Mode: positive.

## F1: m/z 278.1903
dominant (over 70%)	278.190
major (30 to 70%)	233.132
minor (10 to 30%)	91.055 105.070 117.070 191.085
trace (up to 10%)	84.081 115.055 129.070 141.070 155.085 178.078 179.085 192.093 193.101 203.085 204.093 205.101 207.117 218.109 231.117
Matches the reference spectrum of Amitriptyline. Formula C20H23N, ion [M+H]+, structure C(CCN(C)C)=C1c2ccccc2CCc2ccccc21. Compound class: Dibenzocycloheptenes. RT = 4.8 min.
Peak formulas, by exact mass: m/z 278.190 precursor; m/z 233.132 C18H17+; m/z 218.109 C17H14+•; m/z 207.117 C16H15+ (piece *C=C1c2ccccc2CCc2ccccc21); m/z 205.101 C16H13+ (piece *C=C1c2ccccc2CCc2ccccc21); m/z 193.101 C15H13+; m/z 191.085 C15H11+; m/z 179.085 C14H11+; m/z 155.085 C12H11+; m/z 141.070 C11H9+; m/z 129.070 C10H9+; m/z 117.070 C9H9+; m/z 115.055 C9H7+; m/z 105.070 C8H9+; m/z 91.055 C7H7+ benzyl/tropylium; m/z 84.081 C5H10N+

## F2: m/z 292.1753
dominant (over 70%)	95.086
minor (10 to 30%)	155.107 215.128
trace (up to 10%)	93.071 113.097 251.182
Ion formula C13H26NO6+; adduct and structure open. Class: Carboxylic acids and derivatives. Estimated probability 1.00. RT = 5.2 min.
Peak formulas, by exact mass: m/z 215.128 C11H19O4+; m/z 155.107 C9H15O2+; m/z 95.086 C7H11+

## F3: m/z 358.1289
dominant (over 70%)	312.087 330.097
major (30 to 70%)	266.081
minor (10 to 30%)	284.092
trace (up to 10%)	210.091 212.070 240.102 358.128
Ion C19H20NO6+, likely [M+H]+ of C19H19NO6; structure open. Estimated probability 0.87. RT = 5.0 min.
Peak formulas, by exact mass: m/z 358.128 precursor; m/z 330.097 C17H16NO6+; m/z 312.087 C17H14NO5+; m/z 284.092 C16H14NO4+; m/z 266.081 C16H12NO3+; m/z 240.102 C15H14NO2+
Structure candidates for C19H19NO6 [M+H]+, most likely first: CCOC(=O)c1cn2c(cc1=O)-c1cc3c(cc1CC2)OCC(O)CO3, p=10%; something else, p=90%

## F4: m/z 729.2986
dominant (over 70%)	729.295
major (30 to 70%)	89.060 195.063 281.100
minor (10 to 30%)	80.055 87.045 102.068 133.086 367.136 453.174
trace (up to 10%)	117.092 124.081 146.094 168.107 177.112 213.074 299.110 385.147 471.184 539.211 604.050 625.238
Ion C32H50NaO17+, likely [M+Na]+ of C32H50O17; structure open. Class: Carboxylic acids and derivatives. Estimated probability 0.99. RT = 5.5 min.
Peak formulas, by exact mass: m/z 729.295 precursor; m/z 625.238 C26H41O17+; m/z 539.211 C24H36NaO12+; m/z 471.184 C20H32NaO11+; m/z 453.174 C20H30NaO10+; m/z 385.147 C16H26NaO9+; m/z 367.136 C16H24NaO8+; m/z 299.110 C12H20NaO7+; m/z 281.100 C12H18NaO6+; m/z 213.074 C8H14NaO5+; m/z 195.063 C8H12NaO4+; m/z 177.112 C8H17O4+; m/z 133.086 C6H13O3+; m/z 117.092 C6H13O2+; m/z 89.060 C4H9O2+; m/z 87.045 C4H7O2+
Structure candidates for C32H50O17 [M+Na]+, most likely first: CC(O)CC(=O)OC(C)CC(=O)OC(C)CC(=O)OC(C)CC(=O)OC(C)CC(=O)OC(C)CC(=O)OC(C)CC(=O)OC(C)CC(=O)O (in silico), p=19%; something else, p=81%

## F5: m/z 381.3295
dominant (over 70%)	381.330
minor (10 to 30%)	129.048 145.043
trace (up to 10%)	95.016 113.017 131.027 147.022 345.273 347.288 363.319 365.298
Not annotated. RT = 5.6 min

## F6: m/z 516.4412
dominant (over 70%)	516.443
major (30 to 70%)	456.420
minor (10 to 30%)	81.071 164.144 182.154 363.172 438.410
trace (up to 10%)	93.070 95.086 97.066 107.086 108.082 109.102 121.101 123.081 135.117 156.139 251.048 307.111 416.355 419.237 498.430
Ion formula C33H58NO3+; adduct and structure open. Estimated probability 0.92. RT = 5.8 min.
Peak formulas, by exact mass: m/z 516.443 precursor; m/z 498.430 C33H56NO2+; m/z 456.420 C31H54NO+; m/z 438.410 C31H52N+; m/z 416.355 C27H46NO2+; m/z 182.154 C11H20NO+; m/z 164.144 C11H18N+; m/z 156.139 C9H18NO+; m/z 135.117 C10H15+; m/z 123.081 C8H11O+; m/z 121.101 C9H13+; m/z 109.102 C8H13+; m/z 108.082 C7H10N+; m/z 107.086 C8H11+; m/z 97.066 C6H9O+; m/z 95.086 C7H11+; m/z 93.070 C7H9+; m/z 81.071 C6H9+

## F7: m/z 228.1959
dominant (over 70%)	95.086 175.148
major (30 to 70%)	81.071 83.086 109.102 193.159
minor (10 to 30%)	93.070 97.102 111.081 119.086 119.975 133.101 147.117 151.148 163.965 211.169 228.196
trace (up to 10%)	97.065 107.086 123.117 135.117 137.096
Ion formula C13H26NO2+; adduct and structure open. Class: Fatty Acyls. Estimated probability 1.00. RT = 5.4 min.
Peak formulas, by exact mass: m/z 228.196 precursor; m/z 211.169 C13H23O2+; m/z 193.159 C13H21O+; m/z 175.148 C13H19+; m/z 151.148 C11H19+; m/z 147.117 C11H15+; m/z 135.117 C10H15+; m/z 133.101 C10H13+; m/z 123.117 C9H15+; m/z 119.086 C9H11+; m/z 111.081 C7H11O+; m/z 109.102 C8H13+; m/z 107.086 C8H11+; m/z 97.102 C7H13+; m/z 97.065 C6H9O+; m/z 95.086 C7H11+; m/z 93.070 C7H9+; m/z 83.086 C6H11+; m/z 81.071 C6H9+

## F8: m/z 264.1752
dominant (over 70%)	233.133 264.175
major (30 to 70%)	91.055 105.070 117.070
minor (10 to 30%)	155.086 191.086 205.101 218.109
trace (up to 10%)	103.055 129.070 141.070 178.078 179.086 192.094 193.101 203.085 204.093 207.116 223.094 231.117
C19H21N, seen as [M+H]+. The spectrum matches Nortriptyline, CNCCC=C1c2ccccc2CCc2ccccc21 (MSI level 2). Class: Benzenoids > Dibenzocycloheptenes. RT = 4.8 min.
Peak formulas, by exact mass: m/z 264.175 precursor; m/z 233.133 C18H17+; m/z 218.109 C17H14+•; m/z 205.101 C16H13+ (piece *C=C1c2ccccc2CCc2ccccc21); m/z 191.086 C15H11+; m/z 179.086 C14H11+; m/z 155.086 C12H11+; m/z 141.070 C11H9+; m/z 129.070 C10H9+; m/z 117.070 C9H9+; m/z 105.070 C8H9+; m/z 91.055 C7H7+ benzyl/tropylium

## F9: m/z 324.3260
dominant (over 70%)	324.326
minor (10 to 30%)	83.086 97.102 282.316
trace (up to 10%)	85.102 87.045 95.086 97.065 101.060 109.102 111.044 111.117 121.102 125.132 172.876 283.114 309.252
Ion C21H42NO+; neutral C21H41NO, RDBE 2; structure open. RT = 5.8 min.
Peak formulas, by exact mass: m/z 324.326 precursor; m/z 282.316 C19H40N+; m/z 125.132 C9H17+; m/z 121.102 C9H13+; m/z 111.117 C8H15+; m/z 109.102 C8H13+; m/z 97.102 C7H13+; m/z 97.065 C6H9O+; m/z 95.086 C7H11+; m/z 85.102 C6H13+; m/z 83.086 C6H11+

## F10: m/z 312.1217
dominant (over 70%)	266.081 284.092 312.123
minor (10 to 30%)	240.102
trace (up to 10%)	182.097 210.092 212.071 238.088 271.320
Ion C18H18NO4+, likely [M+H]+ of C18H17NO4; structure open. Estimated probability 0.94. RT = 5.0 min.
Peak formulas, by exact mass: m/z 312.123 precursor; m/z 284.092 C16H14NO4+; m/z 266.081 C16H12NO3+; m/z 240.102 C15H14NO2+; m/z 212.071 C13H10NO2+; m/z 210.092 C14H12NO+

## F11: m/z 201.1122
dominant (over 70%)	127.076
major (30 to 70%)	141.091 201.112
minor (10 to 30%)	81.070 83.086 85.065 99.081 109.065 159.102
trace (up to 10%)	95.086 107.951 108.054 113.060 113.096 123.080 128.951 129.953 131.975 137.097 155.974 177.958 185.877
Ion formula C10H17O4+; adduct and structure open. Estimated probability 0.99. RT = 4.8 min.
Peak formulas, by exact mass: m/z 201.112 precursor; m/z 159.102 C8H15O3+; m/z 141.091 C8H13O2+; m/z 137.097 C9H13O+; m/z 127.076 C7H11O2+; m/z 123.080 C8H11O+; m/z 113.096 C7H13O+; m/z 113.060 C6H9O2+; m/z 109.065 C7H9O+; m/z 99.081 C6H11O+; m/z 95.086 C7H11+; m/z 85.065 C5H9O+; m/z 83.086 C6H11+; m/z 81.070 C6H9+

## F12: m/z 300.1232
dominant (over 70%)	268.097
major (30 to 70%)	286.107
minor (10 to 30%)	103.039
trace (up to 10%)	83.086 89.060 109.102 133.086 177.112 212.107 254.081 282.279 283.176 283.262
Ion C17H18NO4+, likely [M+H]+ of C17H17NO4; structure open. Estimated probability 0.95. RT = 5.5 min.
Peak formulas, by exact mass: m/z 286.107 C16H16NO4+; m/z 268.097 C16H14NO3+; m/z 103.039 C4H7O3+
Structure candidates for C17H17NO4 [M+H]+, most likely first: COC(=O)c1cc2cc3c4c(c2oc1=O)CCCN4CCC3 (in silico), p=17%; COC(=O)c1cc2c([nH]c1=O)-c1cc(C)ccc1OCC2C, p=8%; something else, p=75%

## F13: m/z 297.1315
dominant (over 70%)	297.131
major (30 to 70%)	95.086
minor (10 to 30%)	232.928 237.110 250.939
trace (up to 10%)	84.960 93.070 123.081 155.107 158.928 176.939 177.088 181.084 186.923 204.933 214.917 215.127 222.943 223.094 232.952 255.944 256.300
Ion C13H22NaO6+, likely [M+Na]+ of C13H22O6; structure open. Class: Carboxylic acids and derivatives. Estimated probability 0.99. RT = 5.2 min.
Peak formulas, by exact mass: m/z 297.131 precursor; m/z 237.110 C11H18NaO4+; m/z 155.107 C9H15O2+; m/z 95.086 C7H11+
Structure candidates for C13H22O6 [M+Na]+, most likely first: 2,2-bis(acetyloxymethyl)pentyl acetate, CCCC(COC(C)=O)(COC(C)=O)COC(C)=O, p=14%; 4,7-diacetyloxyheptyl acetate, CC(=O)OCCCC(CCCOC(C)=O)OC(C)=O, p=6%; (3,5-diacetyloxy-2,4-dimethylpentyl) acetate, CC(=O)OCC(C)C(OC(C)=O)C(C)COC(C)=O, p=6%; CCCCC(OC(C)=O)C(COC(C)=O)OC(C)=O (in silico), p=6%; something else, p=68%

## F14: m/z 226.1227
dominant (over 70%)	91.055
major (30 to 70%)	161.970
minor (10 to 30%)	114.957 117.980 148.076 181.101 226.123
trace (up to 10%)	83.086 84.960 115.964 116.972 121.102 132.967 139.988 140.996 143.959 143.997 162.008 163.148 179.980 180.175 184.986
Ion C15H16NO+, likely [M+H]+ of C15H15NO; structure open. Class: Benzene and substituted derivatives. Estimated probability 0.93. RT = 5.5 min.
Peak formulas, by exact mass: m/z 226.123 precursor; m/z 181.101 C14H13+; m/z 148.076 C9H10NO+; m/z 91.055 C7H7+
Structure candidates for C15H15NO [M+H]+, most likely first: N-Benzyl-2-phenylacetamide, O=C(Cc1ccccc1)NCc1ccccc1, p=24%; N,N-dibenzylformamide, O=CN(Cc1ccccc1)Cc1ccccc1, p=6%; something else, p=70%

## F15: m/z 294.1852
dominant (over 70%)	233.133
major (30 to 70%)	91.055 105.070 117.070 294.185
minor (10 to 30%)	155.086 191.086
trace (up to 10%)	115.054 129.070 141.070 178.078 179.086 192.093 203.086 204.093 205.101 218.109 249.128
Ion formula C20H24NO+; adduct and structure open. Class: Dibenzocycloheptenes. Estimated probability 1.00. RT = 5.0 min.
Peak formulas, by exact mass: m/z 294.185 precursor; m/z 233.133 C18H17+; m/z 205.101 C16H13+; m/z 191.086 C15H11+; m/z 155.086 C12H11+; m/z 117.070 C9H9+; m/z 105.070 C8H9+; m/z 91.055 C7H7+

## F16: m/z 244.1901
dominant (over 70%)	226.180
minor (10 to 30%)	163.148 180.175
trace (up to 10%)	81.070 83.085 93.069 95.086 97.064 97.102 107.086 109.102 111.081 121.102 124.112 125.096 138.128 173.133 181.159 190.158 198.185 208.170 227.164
Ion C13H26NO3+, likely [M+H]+ of C13H25NO3; structure open. Class: Fatty Acyls. Estimated probability 0.99. RT = 4.8 min.
Peak formulas, by exact mass: m/z 226.180 C13H24NO2+; m/z 208.170 C13H22NO+; m/z 198.185 C12H24NO+; m/z 181.159 C12H21O+; m/z 180.175 C12H22N+; m/z 173.133 C13H17+; m/z 163.148 C12H19+; m/z 121.102 C9H13+; m/z 107.086 C8H11+; m/z 97.102 C7H13+; m/z 95.086 C7H11+; m/z 83.085 C6H11+; m/z 81.070 C6H9+
Structure candidates for C13H25NO3 [M+H]+, most likely first: 13-amino-13-oxotridecanoic acid, NC(=O)CCCCCCCCCCCC(=O)O (in silico), p=21%; something else, p=79%

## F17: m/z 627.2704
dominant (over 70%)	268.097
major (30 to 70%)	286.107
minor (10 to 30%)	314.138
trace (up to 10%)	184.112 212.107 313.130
Ion formula C36H39N2O8+; adduct and structure open. Class: Coumarins and derivatives. Estimated probability 0.99. RT = 5.7 min.
Peak formulas, by exact mass: m/z 314.138 C15H22O7+•; m/z 286.107 C16H16NO4+; m/z 268.097 C16H14NO3+
Structure candidates for C18H19NO4 [2M+H]+, most likely first: Coumarin 314, CCOC(=O)c1cc2cc3c4c(c2oc1=O)CCCN4CCC3, p=30%; something else, p=70%

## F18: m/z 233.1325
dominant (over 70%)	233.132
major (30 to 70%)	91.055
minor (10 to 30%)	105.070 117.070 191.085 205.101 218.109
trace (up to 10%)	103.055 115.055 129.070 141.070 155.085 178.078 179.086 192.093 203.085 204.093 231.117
Ion formula C18H17+; adduct and structure open. Estimated probability 1.00. RT = 4.8 min.
Peak formulas, by exact mass: m/z 233.132 precursor; m/z 218.109 C17H14+•; m/z 205.101 C16H13+; m/z 204.093 C16H12+•; m/z 203.085 C16H11+; m/z 191.085 C15H11+; m/z 155.085 C12H11+; m/z 141.070 C11H9+; m/z 129.070 C10H9+; m/z 117.070 C9H9+; m/z 105.070 C8H9+; m/z 91.055 C7H7+

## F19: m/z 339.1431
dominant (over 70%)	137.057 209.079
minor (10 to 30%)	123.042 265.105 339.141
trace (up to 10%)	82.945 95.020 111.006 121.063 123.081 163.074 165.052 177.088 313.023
Ion C15H24NaO7+, likely [M+Na]+ of C15H24O7; structure open. Estimated probability 0.93. RT = 4.8 min.
Peak formulas, by exact mass: m/z 339.141 precursor; m/z 265.105 C12H18NaO5+; m/z 209.079 C9H14NaO4+; m/z 177.088 C9H14NaO2+; m/z 163.074 C8H12NaO2+; m/z 137.057 C6H10NaO2+; m/z 123.081 C8H11O+; m/z 123.042 C5H8NaO2+; m/z 121.063 C6H10NaO+

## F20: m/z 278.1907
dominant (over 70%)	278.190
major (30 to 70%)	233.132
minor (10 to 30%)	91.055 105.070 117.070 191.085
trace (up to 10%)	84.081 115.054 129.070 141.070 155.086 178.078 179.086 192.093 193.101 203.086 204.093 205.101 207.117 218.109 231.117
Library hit: Amitriptyline; C20H23N; [M+H]+; CN(C)CCC=C1c2ccccc2CCc2ccccc21. Stereochemistry is not determined. Class: Benzenoids / Dibenzocycloheptenes. RT = 5.2 min.
Peak formulas, by exact mass: m/z 278.190 precursor; m/z 233.132 C18H17+; m/z 218.109 C17H14+•; m/z 207.117 C16H15+ (piece *C=C1c2ccccc2CCc2ccccc21); m/z 205.101 C16H13+ (piece *C=C1c2ccccc2CCc2ccccc21); m/z 193.101 C15H13+; m/z 191.085 C15H11+; m/z 179.086 C14H11+; m/z 155.086 C12H11+; m/z 141.070 C11H9+; m/z 129.070 C10H9+; m/z 117.070 C9H9+; m/z 115.054 C9H7+; m/z 105.070 C8H9+; m/z 91.055 C7H7+ benzyl/tropylium; m/z 84.081 C5H10N+

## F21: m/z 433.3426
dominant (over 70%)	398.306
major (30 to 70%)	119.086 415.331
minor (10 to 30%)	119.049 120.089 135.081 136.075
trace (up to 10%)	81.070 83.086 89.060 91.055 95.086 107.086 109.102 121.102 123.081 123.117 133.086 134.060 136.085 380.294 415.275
Best ion formula, uncertain: C26H45N2O3+. Estimated probability 0.79. RT = 5.9 min.
Peak formulas, by exact mass: m/z 415.331 C26H43N2O2+; m/z 398.306 C26H40NO2+; m/z 380.294 C26H38NO+; m/z 135.081 C9H11O+; m/z 134.060 C8H8NO+; m/z 123.117 C9H15+; m/z 123.081 C8H11O+; m/z 121.102 C9H13+; m/z 119.086 C9H11+; m/z 119.049 C8H7O+; m/z 109.102 C8H13+; m/z 107.086 C8H11+; m/z 95.086 C7H11+; m/z 91.055 C7H7+; m/z 83.086 C6H11+; m/z 81.070 C6H9+

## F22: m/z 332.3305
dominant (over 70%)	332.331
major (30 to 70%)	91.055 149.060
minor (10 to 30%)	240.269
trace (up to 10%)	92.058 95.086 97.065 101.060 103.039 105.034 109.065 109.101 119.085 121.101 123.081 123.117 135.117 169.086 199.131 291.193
Ion formula C23H42N+; adduct and structure open. Class: Benzene and substituted derivatives. Estimated probability 1.00. RT = 5.8 min.
Peak formulas, by exact mass: m/z 332.331 precursor; m/z 240.269 C16H34N+; m/z 91.055 C7H7+

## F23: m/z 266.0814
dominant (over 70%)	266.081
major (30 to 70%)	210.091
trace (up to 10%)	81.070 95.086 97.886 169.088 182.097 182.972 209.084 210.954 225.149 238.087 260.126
Ion formula C16H12NO3+; adduct and structure open. Estimated probability 1.00. RT = 5.6 min.
Peak formulas, by exact mass: m/z 266.081 precursor; m/z 238.087 C15H12NO2+; m/z 210.091 C14H12NO+; m/z 209.084 C14H11NO+•; m/z 182.097 C13H12N+

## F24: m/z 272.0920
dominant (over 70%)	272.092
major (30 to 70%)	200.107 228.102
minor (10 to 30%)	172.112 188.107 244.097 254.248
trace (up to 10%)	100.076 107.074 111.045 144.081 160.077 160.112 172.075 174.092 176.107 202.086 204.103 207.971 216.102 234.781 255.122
Ion formula C15H14NO4+; adduct and structure open. Estimated probability 0.99. RT = 4.8 min.
Peak formulas, by exact mass: m/z 272.092 precursor; m/z 244.097 C14H14NO3+; m/z 228.102 C14H14NO2+; m/z 216.102 C13H14NO2+; m/z 202.086 C12H12NO2+; m/z 200.107 C13H14NO+; m/z 188.107 C12H14NO+; m/z 174.092 C11H12NO+; m/z 172.112 C12H14N+; m/z 172.075 C11H10NO+; m/z 144.081 C10H10N+

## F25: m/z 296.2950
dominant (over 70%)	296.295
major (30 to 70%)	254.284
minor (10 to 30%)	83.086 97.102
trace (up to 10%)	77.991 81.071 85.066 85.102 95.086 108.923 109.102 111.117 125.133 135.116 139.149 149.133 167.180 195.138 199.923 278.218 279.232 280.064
Ion formula C19H38NO+; adduct and structure open. Estimated probability 1.00. RT = 5.8 min.
Peak formulas, by exact mass: m/z 296.295 precursor; m/z 254.284 C17H36N+; m/z 167.180 C12H23+; m/z 149.133 C11H17+; m/z 139.149 C10H19+; m/z 135.116 C10H15+; m/z 125.133 C9H17+; m/z 111.117 C8H15+; m/z 109.102 C8H13+; m/z 97.102 C7H13+; m/z 95.086 C7H11+; m/z 85.102 C6H13+; m/z 85.066 C5H9O+; m/z 83.086 C6H11+; m/z 81.071 C6H9+

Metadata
Mass spectrometer: Q Exactive
Preparation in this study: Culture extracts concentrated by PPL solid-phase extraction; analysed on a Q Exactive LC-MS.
Study design: The design appears to include several culture groups (coded 1, 2 and C) with blanks and a pooled QC.
Sample metadata: run type: pooled QC
Study: Non-targeted metabolomics of diatom culture extracts
Repository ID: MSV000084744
